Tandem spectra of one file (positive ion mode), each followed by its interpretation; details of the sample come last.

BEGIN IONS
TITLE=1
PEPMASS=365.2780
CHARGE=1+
95.0860 2
109.1003 2
126.0528 26 C4H9NNaO2+
127.0564 1
136.0729 1
183.1745 5 C12H23O+
184.1773 1
240.2329 98 C15H30NO+
241.2358 19
242.2388 2
262.2144 43 C15H29NNaO+
263.2180 7
307.2725 100 C17H36N2NaO+
308.2757 16
309.2796 2
355.2608 1
365.2780 32 C19H38N2NaO3+ precursor
END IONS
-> [M+Na]+ of C19H38N2O3: Lauramidopropyl betaine, CCCCCCCCCCCC(=O)NCCC[N+](C)(C)CC(=O)[O-], or an isomer much like it. Retention 317 s.
Ranked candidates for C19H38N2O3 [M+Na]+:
  Lauramidopropyl betaine, CCCCCCCCCCCC(=O)NCCC[N+](C)(C)CC(=O)[O-] 0.97
  something else 0.03

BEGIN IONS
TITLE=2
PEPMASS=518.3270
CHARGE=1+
86.0969 4 C5H12N+
104.1068 31 C5H14NO+
124.9976 7
184.0737 100 C5H15NO4P+
185.0756 6
208.1071 3
335.2569 4
500.3122 5 C26H47NO6P+
518.3248 18 C26H49NO7P+ precursor
END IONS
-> [M+H]+ of LPC 18:3, C26H48NO7P (rule-based lipid annotation). Double-bond position and branching are not determined. Retention 366 s.

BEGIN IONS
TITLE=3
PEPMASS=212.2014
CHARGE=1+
71.0851 3 C5H11+
79.0538 1
81.0706 5 C6H9+
85.1014 9 C6H13+
95.0858 14 C7H11+
96.0881 1
137.1325 5 C10H17+
155.1432 29 C10H19O+
156.1459 1
212.2015 100 C13H26NO+ precursor
END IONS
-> The ion is C13H26NO+. Retention 278 s.

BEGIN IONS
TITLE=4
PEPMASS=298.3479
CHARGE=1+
158.1899 11 C10H24N+
186.2222 16 C12H28N+
298.3477 100 C20H44N+ precursor
END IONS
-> The ion is C20H44N+. Likely class: Organonitrogen compounds. Retention 402 s.

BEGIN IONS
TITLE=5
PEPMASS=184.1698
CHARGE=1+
72.0808 13 C4H10N+
109.1012 18 C8H13+
127.1119 43 C8H15O+
172.0984 2
184.1698 100 C11H22NO+ precursor
END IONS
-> The ion is C11H22NO+. Possibly formed in the source. Retention 229 s.

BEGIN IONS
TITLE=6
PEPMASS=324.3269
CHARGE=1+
71.0857 1 C5H11+
85.1008 2 C6H13+
95.0858 1 C7H11+
109.1018 1 C8H13+
113.1333 1 C8H17+
123.1144 1
186.2218 4 C12H28N+
267.2668 1
324.3273 100 C21H42NO+ precursor
END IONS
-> The ion is C21H42NO+. Retention 430 s.

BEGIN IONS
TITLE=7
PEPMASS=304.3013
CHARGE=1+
91.0548 100 C7H7+
92.0571 5
136.9327 5
212.2384 94
213.2410 7
285.3004 5
304.3012 69 C21H38N+ precursor
END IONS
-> [M]+ of C21H38N: Benzododecinium, CCCCCCCCCCCC[N+](C)(C)Cc1ccccc1, or an isomer much like it. Likely class: Benzene and substituted derivatives. Retention 377 s.
Ranked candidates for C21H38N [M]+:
  Benzododecinium, CCCCCCCCCCCC[N+](C)(C)Cc1ccccc1 0.96
  something else 0.04

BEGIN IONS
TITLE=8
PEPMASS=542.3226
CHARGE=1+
86.0965 5 C5H12N+
104.1072 39 C5H14NO+
105.1101 3
125.0004 3
146.9820 20 C2H5NaO4P+
164.9926 2
166.0639 2
176.9913 1
184.0736 41
185.0769 2
337.2751 12 C21H37O3+
338.2797 3
359.2568 1
439.2187 3
483.2492 100 C23H41NaO7P+
484.2527 27
485.2565 4
526.3360 2
542.3214 14 C26H50NNaO7P+ precursor
END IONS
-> C26H50NNaO7P+; most likely C26H50NO7P as [M+Na]+. No structure assigned. Retention 384 s.

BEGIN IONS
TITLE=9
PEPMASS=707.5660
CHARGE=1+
126.0526 6 C4H9NNaO2+
240.2331 6 C15H30NO+
241.2355 1
262.2150 13 C15H29NNaO+
263.2185 2
299.3062 2
307.2728 12 C17H36N2NaO+
308.2761 2
365.2780 100 C19H38N2NaO3+
366.2814 24
367.2834 2
707.5659 3 C38H76N4NaO6+ precursor
END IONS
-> The ion is C38H76N4NaO6+. Likely class: Carboxylic acids and derivatives. Retention 317 s.

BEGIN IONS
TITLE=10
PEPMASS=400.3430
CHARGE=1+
81.0730 3
85.0283 100 C4H5O2+
85.1022 5
86.0325 4
142.9390 3
144.1021 19 C7H14NO2+
239.2369 8 C16H31O+
240.2373 3
283.2640 39 C18H35O2+
284.2695 6
296.2966 55
297.2981 18
310.3126 10
339.1628 5
341.2694 20 C20H37O4+
342.2690 6
400.3427 65 C23H46NO4+ precursor
END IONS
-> Lipid: CAR 16:0 (C23H45NO4, [M+H]+). Retention 405 s.

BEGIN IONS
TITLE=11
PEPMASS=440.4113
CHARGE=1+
84.0787 2
85.0637 4
85.1022 2
102.0919 16 C5H12NO+
103.0912 2
123.1165 4
128.1068 2
147.1146 2
176.9919 2
184.1678 2
283.2642 66 C18H35O2+
284.2669 18
285.2728 2
300.2902 13 C18H38NO2+
301.2927 4
326.3077 2
336.3285 2
340.3218 100 C21H42NO2+
341.3255 22
342.3244 3
343.3304 3
366.3373 2
440.4107 42 C27H54NO3+ precursor
END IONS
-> C27H54NO3+; most likely C27H53NO3 as [M+H]+. No structure assigned. Likely class: Fatty Acyls. Retention 423 s.
Ranked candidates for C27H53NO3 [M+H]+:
  CCCCCCCCCCCCCCCC(=O)OCCN1C(C)(C)CC(O)CC1(C)C (in silico) 0.21
  something else 0.79

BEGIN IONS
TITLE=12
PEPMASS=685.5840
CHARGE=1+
240.2330 100 C15H30NO+
241.2361 23
242.2391 2
343.2960 22 C19H39N2O3+
344.2991 5
END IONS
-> The ion is C38H77N4O6+. Retention 317 s.
Ranked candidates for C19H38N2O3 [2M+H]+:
  Lauramidopropyl betaine, CCCCCCCCCCCC(=O)NCCC[N+](C)(C)CC(=O)[O-] 0.30
  something else 0.70

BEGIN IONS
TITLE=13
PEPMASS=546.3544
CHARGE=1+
86.0968 2 C5H12N+
104.1073 26 C5H14NO+
105.1124 2
109.1020 1 C8H13+
146.9825 18 C2H5NaO4P+
184.0730 1
284.2645 2
341.3076 15 C24H39N+•
342.3057 2
444.2547 1
487.2805 100 C23H45NaO7P+
488.2838 32
489.2859 6
546.3531 18 C26H54NNaO7P+ precursor
END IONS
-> Lipid LPC 18:0 (C26H54NO7P, [M+Na]+), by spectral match. Retention 435 s.

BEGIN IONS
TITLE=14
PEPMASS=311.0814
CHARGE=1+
65.0389 1 C5H5+
80.0495 1 C5H6N+
92.0493 20 C6H6N+
93.0552 2
108.0443 38 C6H6NO+
109.0469 2
110.0597 1 C6H8NO+
124.0505 1
125.0580 2
126.0662 1 C5H8N3O+
127.0505 3 C5H7N2O2+
141.0534 4
154.0613 11 C6H8N3O2+
155.0686 7
156.0114 40 C6H6NO2S+
156.0770 100 C6H10N3O2+
157.0148 2
157.0499 2
157.0789 5
173.0588 10
218.0235 9 C6H8N3O4S+
230.0805 5
245.1036 13 C12H13N4O2+
246.1060 1
311.0809 18 C12H15N4O4S+ precursor
END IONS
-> [M+H]+ of Sulfadimethoxine (C12H14N4O4S); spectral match. COc1cc(NS(=O)(=O)c2ccc(N)cc2)nc(OC)n1 The isomer Sulfadoxine (COc1ncnc(NS(=O)(=O)c2ccc(N)cc2)c1OC) fits about as well. Retention 240 s.

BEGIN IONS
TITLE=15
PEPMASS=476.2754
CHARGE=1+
145.9975 7 C2H6NNaO3P+
195.0023 18 C3H9NaO6P+
308.2995 10
313.2750 36 C19H37O3+
314.2775 18
335.2561 5
353.2617 5
411.1674 5
415.2217 20 C19H37NaO6P+
433.2332 100 C19H39NaO7P+
434.2334 22
476.2763 12 C21H44NNaO7P+ precursor
END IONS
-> C21H44NO7P, [M+Na]+: LPE 16:0 or an isomer (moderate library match). Retention 391 s.

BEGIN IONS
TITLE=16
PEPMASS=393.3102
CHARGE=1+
104.0087 5
122.0193 13
126.0528 23 C4H9NNaO2+
127.0554 3
131.0011 10
136.9236 8
140.9134 6
149.0116 8
154.9294 3
167.0295 3
201.9724 3
228.9715 7
246.9813 4
268.2644 66 C17H34NO+
269.2661 13
290.2458 46 C17H33NNaO+
291.2516 9
308.2583 3
311.1252 5
335.3044 100
336.3081 27
344.8796 3
393.3091 50 C21H42N2NaO3+ precursor
END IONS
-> The ion is C21H42N2NaO3+. This ion alone may not settle the call. Retention 356 s.

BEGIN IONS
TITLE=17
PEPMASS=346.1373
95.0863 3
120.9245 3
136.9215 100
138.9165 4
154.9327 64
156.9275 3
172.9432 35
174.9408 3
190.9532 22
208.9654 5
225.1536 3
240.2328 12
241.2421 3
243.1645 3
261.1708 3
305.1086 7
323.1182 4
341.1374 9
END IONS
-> Unknown. Retention 347 s.

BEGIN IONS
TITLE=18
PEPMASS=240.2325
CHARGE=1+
67.0538 1 C5H7+
71.0851 2 C5H11+
81.0694 2 C6H9+
83.0851 1 C6H11+
85.1012 4 C6H13+
95.0853 10 C7H11+
96.0895 1
97.1013 1 C7H13+
109.1012 8 C8H13+
123.1168 2 C9H15+
165.1647 1 C12H21+
183.1745 13 C12H23O+
184.1777 2
240.2326 100 C15H30NO+ precursor
END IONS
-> Best ion formula, uncertain: C15H30NO+. Retention 317 s.

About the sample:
Organism or sample type: Homo sapiens
Mass spectrometer: maXis
Preparation in this study: Saliva extracted with standard methanol extraction; C18 reversed-phase UHPLC, Bruker maXis Impact, positive mode LC-MS/MS, 12 min gradient.
Run details: time: time point 2; extract: methanol; material: saliva; treatment: after tooth brushing
Dataset: SEED - Saliva Metabolomics
